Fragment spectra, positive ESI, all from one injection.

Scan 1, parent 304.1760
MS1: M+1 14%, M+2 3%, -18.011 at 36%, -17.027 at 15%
97.0647:100[C6H9O+] 169.0859:98[C9H13O3+] 287.1489:93[C14H23O6+] 99.0440:90[C5H7O2+] 127.0754:72[C7H11O2+] 109.0646:67[C7H9O+] 269.1378:62[C14H21O5+] 101.0596:61[C5H9O2+] 123.0803:60 111.0800:56[C7H11O+] 113.0595:52[C6H9O2+] 304.1779:47[C14H26NO6+ precursor] 185.1167:47[C10H17O3+] 121.1011:45 167.1064:42[C10H15O2+] 71.0490:37[C4H7O+] 95.0491:33[C6H7O+] 139.1109:30[C9H15O+]
Interpretation: Composition C14H26NO6+; not identified further. Confidence 0.99. Retention time: 72 s. Energy setting: 32.

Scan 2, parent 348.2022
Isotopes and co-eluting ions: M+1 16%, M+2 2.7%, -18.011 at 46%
169.0854:100[C9H13O3+] 97.0645:67[C6H9O+] 109.0645:51[C7H9O+] 113.0595:47[C6H9O2+] 99.0442:43[C5H7O2+] 331.1740:38[C16H27O7+] 101.0595:35[C5H9O2+] 313.1643:28[C16H25O6+] 123.0802:26 348.1997:23[C16H30NO7+ precursor] 111.0804:21[C7H11O+] 95.0855:20[C7H11+] 59.0493:16[C3H7O+] 111.0440:14[C6H7O2+] 69.0699:14[C5H9+] 79.0543:14[C6H7+] 125.0597:14[C7H9O2+] 67.0541:13[C5H7+]
Interpretation: Likely formula C16H26O7 ([M+NH4]+, ion C16H30NO7+). Confidence 0.94. Retention time: 72 s. Energy setting: 32.

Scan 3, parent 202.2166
202.2159:100[C12H28NO+ precursor] 142.1588:79[C9H20N+] 129.1382:8 100.1118:8[C6H14N+] 112.1117:6 184.2056:4[C12H26N+] 146.1535:2 86.0962:2 167.1063:2
Interpretation: Likely formula C12H27NO ([M+H]+, ion C12H28NO+). Likely class: Organonitrogen compounds. Confidence 0.97. Retention time: 73 s. Energy setting: 32.
Ranked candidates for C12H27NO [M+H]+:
- 4-(dibutylamino)butan-2-ol, CCCCN(CCCC)CCC(C)O (in silico): 0.16
- something else: 0.84

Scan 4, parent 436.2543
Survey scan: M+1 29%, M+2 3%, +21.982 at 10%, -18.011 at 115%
99.0438:100[C5H7O2+] 97.0648:84[C6H9O+] 436.2548:64[C20H38NO9+ precursor] 113.0594:58[C6H9O2+] 70.0650:41 123.0798:30 101.0595:30[C5H9O2+] 157.0853:24[C8H13O3+] 213.8869:23 57.0335:23[C3H5O+] 115.0751:23[C6H11O2+] 111.0800:22[C7H11O+] 59.0492:20[C3H7O+] 300.9926:20 55.0542:19[C4H7+] 71.0491:19[C4H7O+] 95.0854:19[C7H11+] 73.0644:18[C4H9O+]
Interpretation: Composition C20H38NO9+; not identified further. Confidence 0.96. Retention time: 73 s. Energy setting: 32.

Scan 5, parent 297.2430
279.2311:100[C18H31O2+] 95.0853:41[C7H11+] 109.1011:41[C8H13+] 297.2408:40[C18H33O3+ precursor] 81.0697:39[C6H9+] 123.0800:39 121.1012:33 69.0696:28[C5H9+] 97.0647:28[C6H9O+] 123.1163:25 137.0953:21[C9H13O+] 135.1164:19[C10H15+] 107.0850:19[C8H11+] 67.0540:19[C5H7+] 83.0851:19[C6H11+] 111.0434:19[C6H7O2+] 169.0847:19[C9H13O3+] 93.0695:18[C7H9+]
Interpretation: Composition C18H33O3+; not identified further. Confidence 1.00. Retention time: 74 s. Energy setting: 32.

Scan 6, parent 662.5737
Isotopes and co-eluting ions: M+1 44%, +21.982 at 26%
341.3046:100[C21H41O3+] 627.5350:26[C41H71O4+] 287.2362:26[C20H31O+] 70.0650:18 57.0700:16[C4H9+] 361.2739:15[C23H37O3+] 95.0852:14[C7H11+] 269.2260:13[C20H29+] 67.0541:12[C5H7+] 81.0698:11[C6H9+] 645.5422:11[C41H73O5+] 91.0539:10[C7H7+] 71.0854:9[C5H11+] 495.2639:9 203.1796:9[C15H23+] 119.0855:9[C9H11+] 105.0698:9[C8H9+] 93.0700:8[C7H9+]
Interpretation: Composition C41H76NO5+; not identified further. Confidence 0.99. Retention time: 74 s. Energy setting: 32.

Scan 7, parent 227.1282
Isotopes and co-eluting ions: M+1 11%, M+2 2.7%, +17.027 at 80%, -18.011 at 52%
123.0802:100 169.0854:76[C9H13O3+] 121.1009:71 109.0646:48[C7H9O+] 167.1060:41[C10H15O2+] 149.0959:39[C10H13O+] 191.1063:30[C12H15O2+] 95.0856:28[C7H11+] 81.0697:26[C6H9+] 163.1111:25[C11H15O+] 109.1011:25[C8H13+] 209.1171:24[C12H17O3+] 107.0853:23[C8H11+] 111.0440:22[C6H7O2+] 113.0592:21[C6H9O2+] 93.0697:19[C7H9+] 191.1786:19 69.0697:18[C5H9+]
Interpretation: Composition C12H19O4+; not identified further. Confidence 0.99. Retention time: 74 s. Energy setting: 32.

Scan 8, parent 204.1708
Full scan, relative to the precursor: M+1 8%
72.0806:100[C4H10N+] 187.1436:59[C9H19N2O2+] 204.1702:56[C9H22N3O2+ precursor] 116.0703:41[C5H10NO2+] 88.0392:12[C3H6NO2+] 133.0968:9[C5H13N2O2+] 130.1422:7 155.1174:6[C8H15N2O+] 113.1154:6 130.0860:5[C6H12NO2+] 112.1120:5[C7H14N+] 58.0652:5[C3H8N+] 169.0854:4 129.1380:4[C7H17N2+] 84.0808:3[C5H10N+] 147.0438:3 187.0965:3 123.0803:3
Interpretation: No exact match. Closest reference: 3-hydroxypropionyl spermidine, NCCCNCCCCNC(=O)CCO ([M+H]+ 218.1863), shifted by -14.0157 (-CH2). (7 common, 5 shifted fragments) Likely C9H21N3O2, observed as [M+H]+. Likely change: one CH2 fewer (demethylated form or lower homolog). Treat the relationship as a lead only. Retention time: 74 s. Energy setting: 32.

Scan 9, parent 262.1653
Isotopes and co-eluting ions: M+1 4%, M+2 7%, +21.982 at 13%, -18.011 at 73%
169.0855:100[C9H13O3+] 227.1276:51[C12H19O4+] 101.0596:49[C5H9O2+] 109.0646:41[C7H9O+] 127.0753:31[C7H11O2+] 99.0803:29[C6H11O+] 123.0805:27 167.1063:27[C10H15O2+] 113.0594:19[C6H9O2+] 97.0647:19[C6H9O+] 121.1011:18 111.0801:13[C7H11O+] 191.1173:13 95.0854:12[C7H11+] 72.0806:12 111.0440:11[C6H7O2+] 245.1396:11[C12H21O5+] 185.1171:10[C10H17O3+]
Interpretation: Composition C12H24NO5+; not identified further. Confidence 1.00. Retention time: 75 s. Energy setting: 32.

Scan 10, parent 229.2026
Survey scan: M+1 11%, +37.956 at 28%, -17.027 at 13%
229.2019:100[C11H25N4O+ precursor] 155.1175:39[C8H15N2O+] 113.0706:13[C5H9N2O+] 212.1755:9[C11H22N3O+] 109.0646:5[C7H9O+] 142.0860:3 169.0858:3 112.1120:3[C7H14N+] 70.0650:2[C4H8N+] 123.0800:2 81.0697:2 58.0651:1 172.1436:1 109.1010:1 193.1225:1 107.0856:1 95.0856:1 147.1168:1
Interpretation: Likely formula C11H24N4O ([M+H]+, ion C11H25N4O+). Confidence 0.89. Retention time: 75 s. Energy setting: 32.
Ranked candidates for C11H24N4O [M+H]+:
- NCCCNCCCCN1CCCNC1=O (in silico): 0.15
- N-(3-aminopropyl)-N'-(3-isocyanatopropyl)butane-1,4-diamine, NCCCNCCCCNCCCN=C=O: 0.03
- something else: 0.82

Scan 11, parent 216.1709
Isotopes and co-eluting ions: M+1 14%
84.0806:100[C5H10N+] 216.1706:46[C10H22N3O2+ precursor] 72.0807:37[C4H10N+] 80.9477:27 185.1280:15[C9H17N2O2+] 116.0703:14[C5H10NO2+] 199.1443:14[C10H19N2O2+] 86.0963:13[C5H12N+] 110.0962:13[C7H12N+] 147.1126:9[C6H15N2O2+] 90.9765:8 70.0651:8[C4H8N+] 128.0705:5[C6H10NO2+] 141.1382:5[C8H17N2+] 88.0393:4 58.0651:3 181.1221:3 130.0859:2
Interpretation: Likely formula C10H21N3O2 ([M+H]+, ion C10H22N3O2+). Confidence 0.85. Retention time: 76 s. Energy setting: 32.

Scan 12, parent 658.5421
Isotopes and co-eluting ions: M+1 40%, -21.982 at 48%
313.2733:100[C19H37O3+] 623.5040:20[C41H67O4+] 57.0700:15[C4H9+] 311.2362:15[C22H31O+] 67.0542:12[C5H7+] 95.0855:12[C7H11+] 71.0853:11[C5H11+] 293.2248:11[C22H29+] 81.0698:11[C6H9+] 385.2728:10[C25H37O3+] 91.0540:8[C7H7+] 93.0697:8[C7H9+] 109.1007:7[C8H13+] 119.0850:7[C9H11+] 145.1009:7[C11H13+] 79.0540:7[C6H7+] 641.5130:6[C41H69O5+] 105.0696:6[C8H9+]
Interpretation: Level 3: DG 16:0_22:6 | C41H68O5 | [M+NH4]+. Retention time: 76 s. Energy setting: 32.

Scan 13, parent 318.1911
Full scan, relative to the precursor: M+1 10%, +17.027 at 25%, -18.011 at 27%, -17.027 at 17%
99.0440:100[C5H7O2+] 97.0646:98[C6H9O+] 182.0128:68 101.0596:55[C5H9O2+] 301.1641:48[C15H25O6+] 115.0752:44[C6H11O2+] 157.0853:43[C8H13O3+] 113.0593:37[C6H9O2+] 181.0091:30 123.0800:28 72.0804:27 95.0855:26[C7H11+] 169.0857:23[C9H13O3+] 109.1011:22[C8H13+] 111.0800:20[C7H11O+] 283.1538:19[C15H23O5+] 69.0698:19[C5H9+] 109.0646:18[C7H9O+]
Interpretation: Composition C15H28NO6+; not identified further. Confidence 0.96. Retention time: 78 s. Energy setting: 32.

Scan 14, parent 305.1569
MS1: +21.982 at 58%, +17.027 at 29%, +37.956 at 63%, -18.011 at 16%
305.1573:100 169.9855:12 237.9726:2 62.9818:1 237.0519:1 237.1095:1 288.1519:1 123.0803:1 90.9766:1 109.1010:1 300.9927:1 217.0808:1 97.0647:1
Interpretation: Unknown. Retention time: 80 s. Energy setting: 32.

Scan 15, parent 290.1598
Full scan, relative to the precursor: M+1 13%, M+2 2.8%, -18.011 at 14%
169.0855:100[C9H13O3+] 290.1588:42[C13H24NO6+ precursor] 227.1273:41[C12H19O4+] 273.1328:38[C13H21O6+] 127.0750:27[C7H11O2+] 159.0274:24 109.0646:22[C7H9O+] 101.0595:20[C5H9O2+] 167.1063:18[C10H15O2+] 185.1167:17[C10H17O3+] 139.1115:16[C9H15O+] 111.0439:15[C6H7O2+] 121.1010:12 255.1221:12[C13H19O5+] 123.0800:10 157.1212:5[C9H17O2+] 209.1175:5[C12H17O3+] 129.0547:5[C6H9O3+]
Interpretation: Composition C13H24NO6+; not identified further. Confidence 0.98. Retention time: 81 s. Energy setting: 32.

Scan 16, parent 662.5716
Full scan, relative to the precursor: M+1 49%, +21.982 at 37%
341.3047:100[C21H41O3+] 627.5328:30[C41H71O4+] 57.0699:23[C4H9+] 95.0853:20[C7H11+] 287.2369:20[C20H31O+] 81.0698:19[C6H9+] 203.1799:16[C15H23+] 226.9512:15 361.2716:15[C23H37O3+] 645.5416:14[C41H73O5+] 91.0541:13[C7H7+] 67.0542:13[C5H7+] 269.2266:13[C20H29+] 90.9766:12 71.0855:11[C5H11+] 185.9598:11 495.2635:9 105.0697:9[C8H9+]
Interpretation: DG 18:0_20:4, C41H72O5, [M+NH4]+; diacylglycerol by its class-specific fragments. Double-bond positions are not determined. Retention time: 82 s. Energy setting: 32.

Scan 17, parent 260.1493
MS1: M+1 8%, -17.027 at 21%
225.1118:100[C12H17O4+] 179.1062:77[C11H15O2+] 243.1225:65[C12H19O5+] 137.0957:59[C9H13O+] 99.0439:49[C5H7O2+] 97.0646:49[C6H9O+] 197.1167:44[C11H17O3+] 109.1009:44[C8H13+] 169.0855:43[C9H13O3+] 207.1015:41[C12H15O3+] 109.0645:37[C7H9O+] 95.0854:36[C7H11+] 155.1064:34[C9H15O2+] 165.0905:33[C10H13O2+] 183.1010:33[C10H15O3+] 260.1486:31[C12H22NO5+ precursor] 123.0801:21 123.9401:19
Interpretation: Composition C12H22NO5+; not identified further. Confidence 1.00. Retention time: 82 s. Energy setting: 32.

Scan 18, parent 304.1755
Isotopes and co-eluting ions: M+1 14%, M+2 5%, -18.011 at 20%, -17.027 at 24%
287.1483:100[C14H23O6+] 185.1170:84[C10H17O3+] 169.0855:80[C9H13O3+] 127.0751:77[C7H11O2+] 269.1381:55[C14H21O5+] 101.0596:52[C5H9O2+] 103.0389:39[C4H7O3+] 139.1115:35[C9H15O+] 109.0647:33[C7H9O+] 167.1065:29[C10H15O2+] 121.1008:27 111.0440:27[C6H7O2+] 251.1277:25[C14H19O4+] 97.0648:25[C6H9O+] 125.0596:23[C7H9O2+] 123.0804:22 165.0905:21[C10H13O2+] 304.1758:21[C14H26NO6+ precursor]
Interpretation: Composition C14H26NO6+; not identified further. Confidence 1.00. Retention time: 83 s. Energy setting: 32.

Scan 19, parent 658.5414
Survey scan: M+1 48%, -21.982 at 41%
313.2733:100[C19H37O3+] 623.5034:21[C41H67O4+] 95.0853:15[C7H11+] 57.0700:14[C4H9+] 67.0544:12[C5H7+] 311.2347:12[C22H31O+] 81.0700:10[C6H9+] 71.0853:10[C5H11+] 293.2264:8[C22H29+] 93.0696:8[C7H9+] 109.1011:8[C8H13+] 641.5107:7[C41H69O5+] 79.0541:7[C6H7+] 385.2716:7[C25H37O3+] 85.1011:7[C6H13+] 69.0697:6[C5H9+] 91.0541:6[C7H7+] 131.0855:6[C10H11+]
Interpretation: Lipid: DG 16:0_22:6 (C41H68O5, [M+NH4]+). Retention time: 84 s. Energy setting: 32.

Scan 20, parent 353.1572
353.1557:100[C16H26NaO7+ precursor] 265.1409:17[C13H22NaO4+] 80.9477:14 90.9765:11 209.0780:10[C9H14NaO4+] 216.9223:9 226.9509:6 223.0936:6[C10H16NaO4+] 217.0803:5 158.9638:4 123.0802:4 247.1299:3[C13H20NaO3+] 123.0418:3[C5H8NaO2+] 125.0208:3[C4H6NaO3+] 335.1465:2[C16H24NaO6+] 109.1013:2[C8H13+] 97.0647:2[C6H9O+] 217.0448:2
Interpretation: Likely formula C16H26O7 ([M+Na]+, ion C16H26NaO7+). Another ion of the same compound would help confirm this. Confidence 0.91. Retention time: 85 s. Energy setting: 32.

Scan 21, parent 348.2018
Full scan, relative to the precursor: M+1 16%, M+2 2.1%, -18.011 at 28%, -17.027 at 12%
169.0856:100[C9H13O3+] 109.0646:36[C7H9O+] 331.1753:21[C16H27O7+] 313.1648:21[C16H25O6+] 123.0801:17 101.0597:14[C5H9O2+] 97.0647:12[C6H9O+] 111.0438:9[C6H7O2+] 81.0699:8[C6H9+] 113.0593:8[C6H9O2+] 331.1375:8 348.2030:8[C16H30NO7+ precursor] 99.0438:7[C5H7O2+] 187.0967:7[C9H15O4+] 95.0855:6[C7H11+] 115.0752:6[C6H11O2+] 313.1277:6 185.0801:5[C9H13O4+]
Interpretation: Likely formula C16H26O7 ([M+NH4]+, ion C16H30NO7+). Confidence 0.93. Retention time: 85 s. Energy setting: 32.

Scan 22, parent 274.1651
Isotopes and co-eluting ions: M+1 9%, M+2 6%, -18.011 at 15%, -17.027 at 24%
239.1276:100[C13H19O4+] 257.1379:80[C13H21O5+] 113.0595:43[C6H9O2+] 193.1219:43[C12H17O2+] 221.1170:41[C13H17O3+] 211.1325:32[C12H19O3+] 99.0440:32[C5H7O2+] 101.0596:29[C5H9O2+] 274.1678:29 111.0802:28[C7H11O+] 155.1064:28[C9H15O2+] 111.0438:27[C6H7O2+] 84.0807:22 186.1318:20 179.1063:20[C11H15O2+] 185.1280:19 199.0956:17[C10H15O4+] 151.1112:17[C10H15O+]
Interpretation: Composition C13H24NO5+; not identified further. Confidence 1.00. Retention time: 85 s. Energy setting: 32.

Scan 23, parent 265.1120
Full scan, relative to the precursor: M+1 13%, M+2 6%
122.0710:100[C6H8N3+] 144.0476:26[C6H10NOS+] 81.0446:5[C4H5N2+] 177.0876:2
Interpretation: Composition C12H17N4OS+; not identified further. Likely class: Diazines. Confidence 1.00. Retention time: 85 s. Energy setting: 32.

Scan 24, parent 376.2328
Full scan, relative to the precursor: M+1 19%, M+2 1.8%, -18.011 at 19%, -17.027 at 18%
99.0439:100[C5H7O2+] 97.0647:89[C6H9O+] 157.0858:49[C8H13O3+] 123.0802:48 341.1956:41[C18H29O6+] 101.0596:38[C5H9O2+] 115.0752:37[C6H11O2+] 359.1664:34 169.0857:32[C9H13O3+] 109.0648:28[C7H9O+] 113.0594:21[C6H9O2+] 95.0852:20[C7H11+] 137.0955:20[C9H13O+] 111.0438:18[C6H7O2+] 341.1570:18 111.0802:17[C7H11O+] 139.0753:17[C8H11O2+] 121.1008:14
Interpretation: Likely formula C18H30O7 ([M+NH4]+, ion C18H34NO7+). Confidence 0.95. Retention time: 89 s. Energy setting: 32.

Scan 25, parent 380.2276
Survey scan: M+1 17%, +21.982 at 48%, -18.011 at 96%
97.0647:100[C6H9O+] 99.0439:69[C5H7O2+] 75.0440:55[C3H7O2+] 101.0596:55[C5H9O2+] 113.0594:51[C6H9O2+] 123.0801:42 57.0336:42[C3H5O+] 131.0701:38[C6H11O3+] 59.0493:35[C3H7O+] 85.0283:34[C4H5O2+] 111.0805:32[C7H11O+] 95.0490:32[C6H7O+] 95.0855:29[C7H11+] 115.0753:28[C6H11O2+] 71.0490:26[C4H7O+] 109.0647:23[C7H9O+] 83.0491:23[C5H7O+] 125.0593:22[C7H9O2+]
Interpretation: Likely formula C17H30O8 ([M+NH4]+, ion C17H34NO8+). Confidence 0.95. Retention time: 89 s. Energy setting: 32.

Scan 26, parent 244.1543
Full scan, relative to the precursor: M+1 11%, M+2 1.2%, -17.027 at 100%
167.1063:100[C10H15O2+] 121.1010:64 227.1272:54[C12H19O4+] 123.0802:52 209.1169:48[C12H17O3+] 149.0959:41[C10H13O+] 169.0856:24[C9H13O3+] 99.0439:23[C5H7O2+] 181.1219:21[C11H17O2+] 109.0646:20[C7H9O+] 163.1115:17[C11H15O+] 111.0803:16[C7H11O+] 191.1064:16[C12H15O2+] 113.0595:16[C6H9O2+] 139.1114:15[C9H15O+] 227.0907:14 185.1169:13[C10H17O3+] 111.0438:10[C6H7O2+]
Interpretation: Composition C12H22NO4+; not identified further. Confidence 1.00. Retention time: 89 s. Energy setting: 32.

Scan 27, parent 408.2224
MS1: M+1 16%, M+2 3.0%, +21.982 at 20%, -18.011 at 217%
97.0646:100[C6H9O+] 408.2249:50[C18H34NO9+ precursor] 101.0595:50[C5H9O2+] 99.0439:48[C5H7O2+] 123.0801:43 115.0751:40[C6H11O2+] 113.0594:39[C6H9O2+] 109.0646:35[C7H9O+] 169.0858:27[C9H13O3+] 131.0701:23[C6H11O3+] 95.0856:21[C7H11+] 59.0491:20[C3H7O+] 111.0802:19[C7H11O+] 85.0283:19[C4H5O2+] 139.0748:19[C8H11O2+] 111.0436:18[C6H7O2+] 95.0490:16[C6H7O+] 157.0852:16[C8H13O3+]
Interpretation: Likely formula C18H30O9 ([M+NH4]+, ion C18H34NO9+). Confidence 0.98. Retention time: 89 s. Energy setting: 32.

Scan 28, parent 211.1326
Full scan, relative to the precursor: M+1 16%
151.1115:100[C10H15O+] 193.1218:47[C12H17O2+] 147.1166:45[C11H15+] 175.1114:29[C12H15O+] 107.0853:29[C8H11+] 109.0646:26[C7H9O+] 135.0801:25[C9H11O+] 211.1320:23[C12H19O3+ precursor] 123.0802:22 123.1165:21 119.0853:20[C9H11+] 111.0803:16[C7H11O+] 165.1272:15[C11H17O+] 153.0543:15[C8H9O3+] 151.0754:13[C9H11O2+] 165.0910:12[C10H13O2+] 81.0698:11[C6H9+] 95.0854:11[C7H11+]
Interpretation: Composition C12H19O3+; not identified further. Confidence 1.00. Retention time: 92 s. Energy setting: 32.

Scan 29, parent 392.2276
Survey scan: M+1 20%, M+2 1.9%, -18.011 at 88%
97.0647:100[C6H9O+] 113.0595:60[C6H9O2+] 99.0438:57[C5H7O2+] 101.0596:47[C5H9O2+] 115.0752:42[C6H11O2+] 109.0646:39[C7H9O+] 169.0855:35[C9H13O3+] 123.0802:32 392.2325:32 95.0853:22[C7H11+] 157.0857:20[C8H13O3+] 59.0493:18[C3H7O+] 111.0803:17[C7H11O+] 69.0700:17[C5H9+] 131.0703:17[C6H11O3+] 81.0699:16[C6H9+] 137.0954:16[C9H13O+] 55.0544:14[C4H7+]
Interpretation: Likely formula C18H30O8 ([M+NH4]+, ion C18H34NO8+). Confidence 0.96. Retention time: 94 s. Energy setting: 32.

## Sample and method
Organism or sample type: Mus musculus
Instrument: Thermo Q Exactive HF hybrid Orbitrap
Sample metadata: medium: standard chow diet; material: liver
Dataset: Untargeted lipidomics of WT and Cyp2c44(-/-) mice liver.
